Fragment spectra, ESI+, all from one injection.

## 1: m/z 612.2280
BIG PEAKS [> 50 %]	167.0700 [C9H11O3+], 173.0595 [C11H9O2+], 205.0858 [C12H13O3+], 265.1063 [C14H17O5+]
MID-SIZE PEAKS [15–50 %]	81.0334 [C5H5O+], 145.0646 [C10H9O+], 190.0623 [C11H10O3+•], 217.0857 [C13H13O3+], 235.0961 [C13H15O4+], 401.1592 [C22H25O7+]
Interpretation: Ion C28H38NO14+, likely [M+NH4]+ of C28H34O14; structure open. Class: Lignan glycosides. Estimated probability 0.98. Eluted at 265 s.
Possible structures for C28H34O14 [M+NH4]+ (probability): COc1cc(C2OCC3C(c4cc(OC)c(OC5OC(C(=O)O)C(O)C(O)C5O)c(OC)c4)OCC23)cc(OC)c1O (in silico) 10% | none of these 90%

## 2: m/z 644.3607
BIG PEAKS [> 50 %]	86.0963 [C5H12N+]
MID-SIZE PEAKS [15–50 %]	72.0809 [C4H10N+], 201.1239 [C9H17N2O3+]
SMALL PEAKS [≤ 15 %]	69.0698 [C5H9+], 129.1021 [C6H13N2O+], 147.0767 [C5H11N2O3+], 171.1125 [C8H15N2O2+], 229.1182 [C10H17N2O4+], 385.2062, 498.2916 [C23H40N5O7+]
Interpretation: Ion C28H50N7O10+, likely [M+H]+ of C28H49N7O10; structure open. Estimated probability 0.94. Eluted at 242 s.

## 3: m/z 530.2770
BIG PEAKS [> 50 %]	126.0219 [C2H8NO3S+]
MID-SIZE PEAKS [15–50 %]	494.2576 [C26H40NO6S+ (2 H2O lost)]
SMALL PEAKS [≤ 15 %]	95.0851 [C7H11+], 108.0111 [C2H6NO2S+], 157.1015 [C12H13+], 333.2219 [C24H29O+], 351.2316 [C24H31O2+], 369.2419 [C24H33O3+], 476.2481 [C26H38NO5S+ (3 H2O lost)], 512.2660 [C26H42NO7S+ (H2O lost)]
Interpretation: Ion C26H44NO8S+, likely [M+H]+ of C26H43NO8S; structure open. Estimated probability 0.85. Eluted at 274 s.
Possible structures for C26H43NO8S [M+H]+ (probability): CC(C=CC(=O)NCCS(=O)(=O)O)C1CCC2C3C(O)C(O)C4CC(O)CCC4(C)C3CC(O)C12C 23% | CC(CCC(=O)NCCS(=O)(=O)O)C1CCC2C3C(O)CC4CC(O)CCC4(C)C3C(=O)C(O)C12C (in silico) 4% | none of these 73%

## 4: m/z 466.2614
BIG PEAKS [> 50 %]	126.0219 [C2H8NO3S+], 281.2258, 448.2508, 466.2618 [C25H40NO5S+ precursor]
MID-SIZE PEAKS [15–50 %]	105.0698 [C8H9+], 119.0855 [C9H11+], 133.1012 [C10H13+], 159.1169 [C12H15+], 161.1323 [C12H17+], 323.2366 [C23H31O+]
Interpretation: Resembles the [M+H-2H2O]+ spectrum of (((3a,4b,7a)-3,4,7-trihydroxy-24-oxocholan-24-yl)amino)ethanesulfonic acid (CC(CCC(=O)NCCS(=O)(=O)O)C1CCC2C3C(O)CC4C(O)C(O)CCC4(C)C3CCC12C, m/z 480.2778); the precursor differs by -CH2. That gives C25H40NO5S+. The formula is firmer than the structure. Eluted at 275 s.

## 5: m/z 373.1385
BIG PEAKS [> 50 %]	84.0807 [C5H10N+], 268.0965 [C16H14NO3+], 331.1282 [C17H19N2O5+ (C2H2O lost)], 373.1389 [C19H21N2O6+ precursor]
MID-SIZE PEAKS [15–50 %]	240.1014 [C15H14NO2+]
SMALL PEAKS [≤ 15 %]	82.0650 [C5H8N+], 159.0438 [C10H7O2+], 174.0549 [C10H8NO2+], 187.0393 [C11H7O3+], 202.0499 [C11H8NO3+]
Interpretation: Best ion formula, uncertain: C19H21N2O6+. Estimated probability 0.69. Eluted at 272 s.

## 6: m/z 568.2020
BIG PEAKS [> 50 %]	285.1119 [C17H17O4+], 327.1222 [C19H19O5+], 345.1330 [C19H21O6+]
MID-SIZE PEAKS [15–50 %]	137.0595 [C8H9O2+], 159.0912, 253.0853 [C16H13O3+]
SMALL PEAKS [≤ 15 %]	161.0592 [C10H9O2+], 221.0603 [C15H9O2+], 225.0903 [C15H13O2+], 309.1134 [C22H15NO+•]
Interpretation: Ion C26H34NO13+, likely [M+NH4]+ of C26H30O13; structure open. Estimated probability 0.97. Eluted at 250 s.

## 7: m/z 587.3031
BIG PEAKS [> 50 %]	70.0651 [C4H8N+], 318.1290 [C12H20N3O7+]
MID-SIZE PEAKS [15–50 %]	72.0807 [C4H10N+]
SMALL PEAKS [≤ 15 %]	86.0964 [C5H12N+], 143.1178 [C7H15N2O+], 157.0971 [C7H13N2O2+], 171.1127 [C8H15N2O2+], 185.0915 [C8H13N2O3+]
Interpretation: Ion C25H43N6O10+, likely [M+H]+ of C25H42N6O10; structure open. Estimated probability 0.99. Eluted at 226 s.

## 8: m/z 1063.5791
BIG PEAKS [> 50 %]	126.0219 [C2H8NO3S+], 335.2361, 460.2507 [C26H38NO4S+], 478.2614 [C26H40NO5S+], 496.2719
MID-SIZE PEAKS [15–50 %]	95.0855 [C7H11+], 157.1011 [C12H13+], 209.1322, 317.2259, 514.2822
Interpretation: Composition C52H91N2O16S2+; not identified further. Estimated probability 0.93. Eluted at 274 s.

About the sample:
Sample origin: Mus musculus
MS platform: Q Exactive
Preparation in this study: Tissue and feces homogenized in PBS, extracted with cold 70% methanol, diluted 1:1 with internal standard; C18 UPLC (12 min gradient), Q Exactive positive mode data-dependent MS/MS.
Material: gallbladder
Extract: 70% methanol
Study: BAAT knockout mouse metabolome
